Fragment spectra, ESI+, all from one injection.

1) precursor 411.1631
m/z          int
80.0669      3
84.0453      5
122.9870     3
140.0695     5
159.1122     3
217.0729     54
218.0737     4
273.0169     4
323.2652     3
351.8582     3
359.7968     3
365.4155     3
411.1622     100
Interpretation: The ion is C18H28NaO9+. Another ion of the same compound would help confirm this. Eluted at 0.5 min.
Assigned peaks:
- 217.0729 = C9H13O6+ (C9H15NaO3 lost)
- 411.1622 = precursor

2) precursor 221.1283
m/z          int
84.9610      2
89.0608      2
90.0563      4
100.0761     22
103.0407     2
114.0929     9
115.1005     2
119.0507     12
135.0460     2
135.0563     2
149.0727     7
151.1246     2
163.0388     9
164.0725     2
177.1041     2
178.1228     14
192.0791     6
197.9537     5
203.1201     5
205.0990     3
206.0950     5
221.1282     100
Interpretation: The ion is C12H17N2O2+. Eluted at 0.6 min.
Assigned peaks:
- 90.0563 = C3H8NO2+ (C9H9N lost)
- 100.0761 = C5H10NO+ (C7H7NO lost)
- 114.0929 = C6H12NO+ (C6H5NO lost)
- 119.0507 = C8H7O+ (C4H10N2O lost)
- 135.0460 = C8H7O2+ (C4H10N2 lost)
- 135.0563 = C7H7N2O+ (C5H10O lost)
- 149.0727 = C8H9N2O+ (C4H8O lost)
- 151.1246 = C9H15N2+ (C3H2O2 lost)
- 164.0725 = C9H10NO2+ (C3H7N lost)
- 177.1041 = C10H13N2O+ (C2H4O lost)
- 178.1228 = C11H16NO+ (HNCO lost)
- 203.1201 = C12H15N2O+ (H2O lost)
- 205.0990 = C11H13N2O2+ (CH4 lost)
- 221.1282 = precursor

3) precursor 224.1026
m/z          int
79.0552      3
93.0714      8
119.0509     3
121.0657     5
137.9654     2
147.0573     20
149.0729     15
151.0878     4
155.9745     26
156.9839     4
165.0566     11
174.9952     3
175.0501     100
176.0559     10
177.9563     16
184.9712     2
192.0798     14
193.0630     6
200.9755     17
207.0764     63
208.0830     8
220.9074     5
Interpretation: The ion is C10H14N3O3+. Eluted at 2.2 min.
Assigned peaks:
- 93.0714 = C7H9+ (C3H5N3O3 lost)
- 121.0657 = C8H9O+ (C2H5N3O2 lost)
- 147.0573 = C8H7N2O+ (C2H7NO2 lost)
- 149.0729 = C8H9N2O+ (C2H5NO2 lost)
- 165.0566 = C9H9O3+ (CH5N3 lost)
- 175.0501 = C9H7N2O2+ (CH7NO lost)
- 193.0630 = C9H9N2O3+ (CH5N lost)
- 207.0764 = C10H11N2O3+ (NH3 lost)

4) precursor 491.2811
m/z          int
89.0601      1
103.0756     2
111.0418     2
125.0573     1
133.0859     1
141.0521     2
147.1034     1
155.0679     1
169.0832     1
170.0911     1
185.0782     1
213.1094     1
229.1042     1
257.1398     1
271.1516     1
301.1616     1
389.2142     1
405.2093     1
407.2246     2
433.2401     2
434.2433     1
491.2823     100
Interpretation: Likely formula C22H44O10 ([M+Na]+, ion C22H44NaO10+). Eluted at 3.8 min.
Assigned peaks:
- 89.0601 = C4H9O2+
- 103.0756 = C5H11O2+
- 111.0418 = C4H8NaO2+
- 125.0573 = C5H10NaO2+
- 141.0521 = C5H10NaO3+
- 147.1034 = C7H15O3+
- 169.0832 = C7H14NaO3+
- 185.0782 = C7H14NaO4+
- 213.1094 = C9H18NaO4+
- 257.1398 = C13H21O5+
- 271.1516 = C12H24NaO5+
- 301.1616 = C13H26NaO6+ (C9H18O4 lost)
- 491.2823 = precursor
Possible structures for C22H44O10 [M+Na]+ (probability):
- 15% C=CCOCCOCCOCCOCCOCCOCCOCCOCCOCCOC
- 85% something else

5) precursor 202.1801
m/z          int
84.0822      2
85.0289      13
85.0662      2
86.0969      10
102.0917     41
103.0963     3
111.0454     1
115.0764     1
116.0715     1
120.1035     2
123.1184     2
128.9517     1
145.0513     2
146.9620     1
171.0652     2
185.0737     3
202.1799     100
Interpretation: The ion is C11H24NO2+. Eluted at 0.4 min.
Assigned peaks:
- 84.0822 = C5H10N+ (C6H14O2 lost)
- 85.0289 = C4H5O2+ (C7H19N lost)
- 85.0662 = C5H9O+ (C6H15NO lost)
- 86.0969 = C5H12N+ (C6H12O2 lost)
- 102.0917 = C5H12NO+ (C6H12O lost)
- 120.1035 = C5H14NO2+ (C6H10 lost)
- 123.1184 = C9H15+ (C2H9NO2 lost)
- 202.1799 = precursor
Possible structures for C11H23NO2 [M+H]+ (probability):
- 11% 4-Hydroxy-1-(2-hydroxyethyl)-2,2,6,6-tetramethylpiperidine, CC1(C)CC(O)CC(C)(C)N1CCO
- 89% something else

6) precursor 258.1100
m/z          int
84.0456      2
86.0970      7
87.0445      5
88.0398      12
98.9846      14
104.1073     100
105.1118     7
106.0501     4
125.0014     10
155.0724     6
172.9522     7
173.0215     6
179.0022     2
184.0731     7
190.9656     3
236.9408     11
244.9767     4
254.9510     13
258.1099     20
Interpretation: The ion is C8H21NO6P+. Likely class: Glycerophospholipids. Eluted at 0.4 min.
Assigned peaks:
- 86.0970 = C5H12N+ (C3H9O6P lost)
- 87.0445 = C4H7O2+ (C4H14NO4P lost)
- 88.0398 = C3H6NO2+ (C5H15O4P lost)
- 98.9846 = H4O4P+ (C8H17NO2 lost)
- 104.1073 = C5H14NO+ (C3H7O5P lost)
- 106.0501 = C3H8NO3+ (C5H13O3P lost)
- 125.0014 = C2H6O4P+ (C6H15NO2 lost)
- 173.0215 = C3H10O6P+ (C5H11N lost)
- 184.0731 = C5H15NO4P+ (C3H6O2 lost)
- 258.1099 = precursor

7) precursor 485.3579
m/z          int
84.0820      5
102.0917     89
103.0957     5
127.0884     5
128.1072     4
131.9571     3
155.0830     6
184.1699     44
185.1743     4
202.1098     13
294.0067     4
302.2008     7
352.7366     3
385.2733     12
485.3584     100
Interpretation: Likely formula C26H48N2O6 ([M+H]+, ion C26H49N2O6+). Eluted at 1.0 min.
Assigned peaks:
- 84.0820 = C5H10N+
- 102.0917 = C5H12NO+
- 127.0884 = C6H11N2O+
- 128.1072 = C7H14NO+
- 184.1699 = C11H22NO+
- 202.1098 = C9H16NO4+
- 485.3584 = precursor
Possible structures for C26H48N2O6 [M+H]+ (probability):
- 49% CC1(C)CC(OC(=O)CCC(=O)OC2CC(C)(C)N(CCO)C(C)(C)C2)CC(C)(C)N1CCO
- 5% CCON1C(C)(C)CC(OC(=O)CCC(=O)OC2CC(C)(C)N(OCC)C(C)(C)C2)CC1(C)C
- 46% something else

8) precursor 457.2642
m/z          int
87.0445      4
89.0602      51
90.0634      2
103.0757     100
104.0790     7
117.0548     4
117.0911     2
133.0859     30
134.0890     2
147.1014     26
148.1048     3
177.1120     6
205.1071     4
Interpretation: The ion is C20H41O11+. Eluted at 2.9 min.
Assigned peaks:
- 87.0445 = C4H7O2+
- 89.0602 = C4H9O2+
- 103.0757 = C5H11O2+
- 147.1014 = C7H15O3+
- 177.1120 = C8H17O4+

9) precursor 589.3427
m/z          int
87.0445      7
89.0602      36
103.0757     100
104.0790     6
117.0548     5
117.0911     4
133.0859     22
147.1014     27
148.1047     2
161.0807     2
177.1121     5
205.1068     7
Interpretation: The ion is C26H53O14+. Eluted at 3.2 min.
Assigned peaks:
- 87.0445 = C4H7O2+
- 89.0602 = C4H9O2+
- 103.0757 = C5H11O2+
- 117.0548 = C5H9O3+
- 117.0911 = C6H13O2+
- 147.1014 = C7H15O3+
- 177.1121 = C8H17O4+
- 205.1068 = C9H17O5+

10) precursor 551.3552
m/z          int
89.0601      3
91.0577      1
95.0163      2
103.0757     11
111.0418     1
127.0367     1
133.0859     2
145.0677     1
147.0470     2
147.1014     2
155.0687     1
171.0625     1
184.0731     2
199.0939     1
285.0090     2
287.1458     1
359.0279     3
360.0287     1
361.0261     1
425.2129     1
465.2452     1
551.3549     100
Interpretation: Likely formula C29H52O8 ([M+Na]+, ion C29H52NaO8+). Eluted at 6.8 min.
Assigned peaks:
- 103.0757 = C5H11O2+
- 111.0418 = C4H8NaO2+
- 127.0367 = C4H8NaO3+
- 147.1014 = C7H15O3+
- 171.0625 = C6H12NaO4+
- 199.0939 = C8H16NaO4+
- 425.2129 = C20H34NaO8+ (C9H18 lost)
- 465.2452 = C23H38NaO8+ (C6H14 lost)
- 551.3549 = precursor

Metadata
Organism: Homo sapiens
Mass spectrometer: Q Exactive
Study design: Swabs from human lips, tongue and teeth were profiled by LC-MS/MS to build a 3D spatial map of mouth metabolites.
Preparation in this study: Swab extracts analysed by C18 reversed-phase UHPLC on a Q Exactive, positive polarity, data-dependent MS/MS.
Run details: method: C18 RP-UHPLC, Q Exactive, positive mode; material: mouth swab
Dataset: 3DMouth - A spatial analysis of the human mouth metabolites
